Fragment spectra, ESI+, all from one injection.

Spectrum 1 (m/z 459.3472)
119.086:30.5 C9H11+
161.132:28.2 C12H17+
173.133:36.2 C13H17+
175.148:30.0 C13H19+
177.164:36.3 C13H21+
187.148:91.6 C14H19+
189.165:34.1 C14H21+
201.164:36.7 C15H21+
233.154:100.0 C15H21O2+
247.170:27.6 C16H23O2+
Best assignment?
Ion C29H47O4+, likely [M+H]+ of C29H46O4; structure open. Observed at 6.0 min.

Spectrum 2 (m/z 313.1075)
207.080:4.2 C15H11O+ (C3H6O4 lost)
221.097:28.8 C16H13O+ (C2H4O4 lost)
222.101:4.6
225.092:16.9 C15H13O2+ (C3H4O3 lost)
231.081:40.1 C17H11O+ (CH6O4 lost)
232.086:9.2
235.076:6.8 C16H11O2+ (C2H6O3 lost)
249.091:100.0 C17H13O2+ (CH2O2 + H2O lost)
250.095:17.6
263.072:4.6 C17H11O3+ (CH6O2 lost)
What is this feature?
Ion C18H17O5+, likely [M+H]+ of C18H16O5; structure open. Observed at 3.7 min.

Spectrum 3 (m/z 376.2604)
208.145:3.9 C11H18N3O+ (C10H16O2 lost)
209.129:16.4 C11H17N2O2+ (C10H17NO lost)
218.130:6.5 C12H16N3O+ (C9H18O2 lost)
275.177:9.9 C16H23N2O2+ (C5H11NO lost)
292.203:26.5 C16H26N3O2+ (C5H8O lost)
293.188:15.7 C16H25N2O3+ (C5H9N lost)
302.187:32.5 C17H24N3O2+ (C4H10O lost)
303.189:4.8
358.251:4.0 C21H32N3O2+ (H2O lost)
376.260:100.0 C21H34N3O3+ precursor
Identity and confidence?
Ion formula C21H34N3O3+; adduct and structure open. Likely class: Benzene and substituted derivatives. Observed at 5.5 min.

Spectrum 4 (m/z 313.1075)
173.060:14.0 C11H9O2+ (C7H8O3 lost)
207.081:22.5 C15H11O+ (C3H6O4 lost)
221.096:45.4 C16H13O+ (C2H4O4 lost)
225.091:57.9 C15H13O2+ (C3H4O3 lost)
249.091:82.5 C17H13O2+ (CH2O2 + H2O lost)
250.095:15.7
267.102:100.0 C17H15O3+ (CH2O2 lost)
268.105:18.0
277.086:21.6 C18H13O3+ (2 H2O lost)
295.097:29.3 C18H15O4+ (H2O lost)
Annotation?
Ion formula C18H17O5+; adduct and structure open. Observed at 3.7 min.

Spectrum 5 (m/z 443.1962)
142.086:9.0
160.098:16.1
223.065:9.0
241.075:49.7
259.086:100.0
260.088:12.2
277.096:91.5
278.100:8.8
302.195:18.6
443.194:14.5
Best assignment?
Unassigned. Observed at 4.0 min.

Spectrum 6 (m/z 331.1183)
131.050:7.3 C9H7O+
207.080:8.8
221.097:24.1 C16H13O+ (C2H6O5 lost)
225.091:57.4 C15H13O2+ (C3H6O4 lost)
226.094:9.2
231.081:34.0 C17H11O+ (CH8O5 lost)
232.086:9.2
235.076:5.9 C16H11O2+ (C2H8O4 lost)
249.091:100.0 C17H13O2+ (CH6O4 lost)
250.095:14.3
Which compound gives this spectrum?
Ion C18H19O6+, likely [M+H]+ of C18H18O6; structure open. Observed at 3.7 min.

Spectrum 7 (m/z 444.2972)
101.060:8.8 C5H9O2+
136.061:35.4 C4H10NO4+
142.087:33.3 C7H12NO2+
143.089:6.1
160.097:100.0 C7H14NO3+
161.102:7.5
195.138:6.2 C12H19O2+
302.196:6.9 C15H28NO5+ (C8H14O2 lost)
372.239:24.2 C19H34NO6+ (C4H8O lost)
444.295:7.5 C23H42NO7+ precursor
Identity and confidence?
Formula C23H41NO7 ([M+H]+), rings plus double bonds: 4. No structure assigned. Observed at 4.2 min.

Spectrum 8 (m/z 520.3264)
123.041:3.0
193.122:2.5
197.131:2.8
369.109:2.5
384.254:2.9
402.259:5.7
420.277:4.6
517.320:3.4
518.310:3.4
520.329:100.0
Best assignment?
Unassigned. Observed at 4.4 min.

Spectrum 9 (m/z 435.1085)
107.050:34.4 C7H7O+
311.056:29.1 C17H11O6+ (C7H8O2 lost)
323.056:57.5 C18H11O6+ (C6H8O2 lost)
324.061:13.0
399.087:43.8 C24H15O6+ (2 H2O lost)
400.092:14.5
402.076:17.6 C23H14O7+•
417.097:100.0 C24H17O7+ (H2O lost)
418.100:25.1
435.107:17.4 C24H19O8+ precursor
Identity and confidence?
Ion formula C24H19O8+; adduct and structure open. Observed at 4.1 min.

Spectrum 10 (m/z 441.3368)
145.102:26.8 C11H13+
147.117:23.7 C11H15+
161.132:35.7
173.132:30.8
175.148:33.4
177.164:29.6 C13H21+
187.148:95.4 C14H19+
201.164:24.2 C15H21+
233.154:84.9 C15H21O2+
299.259:100.0 C18H35O3+ (C11H10 lost)
What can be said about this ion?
Ion formula C29H45O3+; adduct and structure open. Observed at 6.0 min.
Structure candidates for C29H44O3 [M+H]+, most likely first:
Akebonic Acid, C=C1CCC2(C(=O)O)CCC3(C)C(=CCC4C5(C)CCC(O)C(C)(C)C5CCC43C)C2C1, p=12%
none of these, p=88%

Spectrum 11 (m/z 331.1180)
173.060:10.1 C11H9O2+ (C7H10O4 lost)
207.081:16.7 C15H11O+ (C3H8O5 lost)
221.096:34.2 C16H13O+ (C2H6O5 lost)
225.091:54.5 C15H13O2+ (C3H6O4 lost)
239.106:9.6
249.091:51.9 C17H13O2+ (CH6O4 lost)
267.102:100.0 C17H15O3+ (CH2O2 + H2O lost)
268.105:16.9
277.086:14.7 C18H13O3+ (3 H2O lost)
295.097:25.5 C18H15O4+ (2 H2O lost)
What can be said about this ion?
Ion C18H19O6+, likely [M+H]+ of C18H18O6; structure open. Observed at 3.7 min.

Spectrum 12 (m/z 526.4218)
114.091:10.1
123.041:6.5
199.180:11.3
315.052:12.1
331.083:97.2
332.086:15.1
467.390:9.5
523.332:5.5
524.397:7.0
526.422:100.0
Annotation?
Unknown. Observed at 4.6 min.

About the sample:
Sample origin: Rhinoceros unicornis
MS platform: maXis
Study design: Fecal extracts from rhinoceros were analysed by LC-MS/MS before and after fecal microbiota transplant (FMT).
Material: feces
Extract: methanol
Method: maXis C18 UHPLC positive
Dataset: SD Zoo - Rhino FMT - Maxis
Keywords: Rhino, fecal
Repository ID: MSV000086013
